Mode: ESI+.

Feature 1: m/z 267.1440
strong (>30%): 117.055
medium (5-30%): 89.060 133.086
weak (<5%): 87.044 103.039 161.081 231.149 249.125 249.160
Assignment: Likely formula C11H22O7 ([M+H]+, ion C11H23O7+). Likely class: Carboxylic acids and derivatives. RT 3.4 min.
Annotated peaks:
89.060: C4H9O2+
117.055: C5H9O3+
133.086: C6H13O3+
Structure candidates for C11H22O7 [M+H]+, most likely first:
COC(=O)COCCOCCOCCOCCO (37%)
none of these (63%)

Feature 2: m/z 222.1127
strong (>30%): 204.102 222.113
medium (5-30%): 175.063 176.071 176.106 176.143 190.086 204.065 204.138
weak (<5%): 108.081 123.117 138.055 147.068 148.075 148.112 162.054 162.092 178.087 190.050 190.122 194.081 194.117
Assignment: Likely formula C12H15NO3 ([M+H]+, ion C12H16NO3+). RT 3.5 min.
Annotated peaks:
162.092: C10H12NO+
175.063: C10H9NO2+•
176.071: C10H10NO2+
176.106: C11H14NO+
190.086: C11H12NO2+
204.102: C12H14NO2+
222.113: precursor

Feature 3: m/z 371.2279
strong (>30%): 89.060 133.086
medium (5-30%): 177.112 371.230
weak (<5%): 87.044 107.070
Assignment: Ion formula C16H35O9+; adduct and structure open. Likely class: Organooxygen compounds. RT 3.6 min.
Annotated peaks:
87.044: C4H7O2+
89.060: C4H9O2+
133.086: C6H13O3+
177.112: C8H17O4+
371.230: precursor

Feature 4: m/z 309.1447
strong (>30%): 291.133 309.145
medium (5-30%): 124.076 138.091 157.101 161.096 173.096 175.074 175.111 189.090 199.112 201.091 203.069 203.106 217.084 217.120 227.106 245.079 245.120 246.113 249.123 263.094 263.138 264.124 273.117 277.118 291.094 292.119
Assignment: Ion formula C15H21N2O5+; adduct and structure open. RT 3.6 min.
Annotated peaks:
124.076: C7H10NO+
138.091: C8H12NO+
157.101: C12H13+
161.096: C11H13O+
173.096: C12H13O+
175.111: C12H15O+
189.090: C12H13O2+
199.112: C14H15O+
201.091: C13H13O2+
203.069: C12H11O3+
246.113: C14H16NO3+
249.123: C13H17N2O3+
264.124: C14H18NO4+
277.118: C14H17N2O4+
291.133: C15H19N2O4+
292.119: C15H18NO5+
309.145: precursor

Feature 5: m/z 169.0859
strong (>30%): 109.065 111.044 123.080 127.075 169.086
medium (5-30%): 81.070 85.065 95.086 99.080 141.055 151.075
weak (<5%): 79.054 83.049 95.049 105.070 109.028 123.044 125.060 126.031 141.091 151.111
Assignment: Likely formula C9H12O3 ([M+H]+, ion C9H13O3+). RT 3.6 min.
Annotated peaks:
81.070: C6H9+
85.065: C5H9O+
95.086: C7H11+
99.080: C6H11O+
109.028: C6H5O2+
109.065: C7H9O+
111.044: C6H7O2+
123.080: C8H11O+
127.075: C7H11O2+
141.055: C7H9O3+
141.091: C8H13O2+
151.075: C9H11O2+
169.086: precursor
Structure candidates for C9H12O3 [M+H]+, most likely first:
3-methyl-2-(3-oxobutyl)-2H-furan-5-one, CC(=O)CCC1OC(=O)C=C1C (22%)
3,5-dimethyl-5-(2-oxopropyl)furan-2-one, CC(=O)CC1(C)C=C(C)C(=O)O1 (4%)
8-oxaspiro[4.5]decane-7,9-dione, O=C1CC2(CCCC2)CC(=O)O1 (3%)
none of these (71%)

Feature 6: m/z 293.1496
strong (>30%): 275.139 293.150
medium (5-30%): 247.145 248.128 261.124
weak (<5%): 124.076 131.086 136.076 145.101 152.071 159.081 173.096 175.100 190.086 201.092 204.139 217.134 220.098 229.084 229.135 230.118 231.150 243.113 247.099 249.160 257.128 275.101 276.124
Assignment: Ion formula C15H21N2O4+; adduct and structure open. RT 3.6 min.
Annotated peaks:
124.076: C7H10NO+
131.086: C10H11+
136.076: C8H10NO+
152.071: C8H10NO2+
159.081: C11H11O+
173.096: C12H13O+
190.086: C11H12NO2+
201.092: C13H13O2+
204.139: C13H18NO+
217.134: C13H17N2O+
230.118: C14H16NO2+
231.150: C14H19N2O+
243.113: C14H15N2O2+
247.145: C14H19N2O2+
248.128: C14H18NO3+
249.160: C14H21N2O2+
257.128: C15H17N2O2+
261.124: C14H17N2O3+
275.139: C15H19N2O3+
276.124: C15H18NO4+
293.150: precursor

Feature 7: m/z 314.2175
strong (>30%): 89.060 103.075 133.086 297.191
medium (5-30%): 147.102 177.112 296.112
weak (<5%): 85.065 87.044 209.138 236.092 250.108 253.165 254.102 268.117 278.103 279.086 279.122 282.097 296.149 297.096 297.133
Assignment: Likely formula C13H28O7 ([M+NH4]+, ion C13H32NO7+). RT 3.7 min.
Annotated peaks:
89.060: C4H9O2+
103.075: C5H11O2+
133.086: C6H13O3+
147.102: C7H15O3+
297.191: C13H29O7+
Structure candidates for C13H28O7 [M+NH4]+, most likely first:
hexaethylene glycol monomethyl ether, COCCOCCOCCOCCOCCOCCO (46%)
none of these (54%)

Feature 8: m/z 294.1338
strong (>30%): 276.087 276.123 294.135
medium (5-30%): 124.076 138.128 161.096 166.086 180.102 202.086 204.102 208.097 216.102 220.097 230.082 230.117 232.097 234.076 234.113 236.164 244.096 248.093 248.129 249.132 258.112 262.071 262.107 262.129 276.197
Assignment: Ion formula C15H20NO5+; adduct and structure open. RT 3.7 min.
Annotated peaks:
124.076: C7H10NO+
138.128: C9H16N+
161.096: C11H13O+
166.086: C9H12NO2+
180.102: C10H14NO2+
202.086: C12H12NO2+
204.102: C12H14NO2+
208.097: C11H14NO3+
216.102: C13H14NO2+
220.097: C12H14NO3+
230.082: C13H12NO3+
230.117: C14H16NO2+
232.097: C13H14NO3+
234.076: C12H12NO4+
234.113: C13H16NO3+
244.096: C14H14NO3+
248.129: C14H18NO3+
258.112: C15H16NO3+
262.107: C14H16NO4+
276.123: C15H18NO4+
294.135: precursor

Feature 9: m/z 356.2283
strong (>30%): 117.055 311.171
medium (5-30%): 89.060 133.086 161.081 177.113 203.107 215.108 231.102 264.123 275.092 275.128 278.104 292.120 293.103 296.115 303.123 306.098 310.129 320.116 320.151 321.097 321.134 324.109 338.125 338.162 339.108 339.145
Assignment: Likely formula C15H30O8 ([M+NH4]+, ion C15H34NO8+). RT 3.7 min.
Annotated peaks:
89.060: C4H9O2+
117.055: C5H9O3+
133.086: C6H13O3+
161.081: C7H13O4+
177.113: C8H17O4+
311.171: C13H27O8+

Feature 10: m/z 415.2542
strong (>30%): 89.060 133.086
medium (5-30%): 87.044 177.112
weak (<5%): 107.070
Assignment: Tentative: Nonaethylene glycol (C18H38O10, [M+H]+), OCCOCCOCCOCCOCCOCCOCCOCCOCCO, or a close isomer. (Organooxygen compounds). RT 3.9 min.
Annotated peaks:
87.044: C4H7O2+
89.060: C4H9O2+
107.070: C4H11O3+
133.086: C6H13O3+
177.112: C8H17O4+

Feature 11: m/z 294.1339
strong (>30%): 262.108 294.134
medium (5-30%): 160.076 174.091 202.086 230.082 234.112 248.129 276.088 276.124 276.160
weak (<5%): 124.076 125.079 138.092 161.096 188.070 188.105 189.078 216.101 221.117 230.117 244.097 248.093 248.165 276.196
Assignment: Ion formula C15H20NO5+; adduct and structure open. RT 4.0 min.
Annotated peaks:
124.076: C7H10NO+
160.076: C10H10NO+
174.091: C11H12NO+
188.070: C11H10NO2+
202.086: C12H12NO2+
216.101: C13H14NO2+
230.082: C13H12NO3+
234.112: C13H16NO3+
248.129: C14H18NO3+
262.108: C14H16NO4+
276.124: C15H18NO4+
294.134: precursor

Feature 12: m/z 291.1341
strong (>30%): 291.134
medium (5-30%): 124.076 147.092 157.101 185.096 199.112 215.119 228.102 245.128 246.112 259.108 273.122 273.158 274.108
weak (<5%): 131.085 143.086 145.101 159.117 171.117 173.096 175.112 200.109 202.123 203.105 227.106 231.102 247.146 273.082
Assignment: Ion formula C15H19N2O4+; adduct and structure open. RT 4.0 min.
Annotated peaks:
124.076: C7H10NO+
131.085: C10H11+
143.086: C11H11+
147.092: C9H11N2+
157.101: C12H13+
159.117: C12H15+
171.117: C13H15+
173.096: C12H13O+
175.112: C12H15O+
185.096: C13H13O+
199.112: C14H15O+
202.123: C13H16NO+
215.119: C13H15N2O+
228.102: C14H14NO2+
231.102: C14H15O3+
245.128: C14H17N2O2+
246.112: C14H16NO3+
259.108: C14H15N2O3+
274.108: C15H16NO4+
291.134: precursor

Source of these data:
Source given for the study: environmental samples
Mass spectrometer: Q Exactive
Preparation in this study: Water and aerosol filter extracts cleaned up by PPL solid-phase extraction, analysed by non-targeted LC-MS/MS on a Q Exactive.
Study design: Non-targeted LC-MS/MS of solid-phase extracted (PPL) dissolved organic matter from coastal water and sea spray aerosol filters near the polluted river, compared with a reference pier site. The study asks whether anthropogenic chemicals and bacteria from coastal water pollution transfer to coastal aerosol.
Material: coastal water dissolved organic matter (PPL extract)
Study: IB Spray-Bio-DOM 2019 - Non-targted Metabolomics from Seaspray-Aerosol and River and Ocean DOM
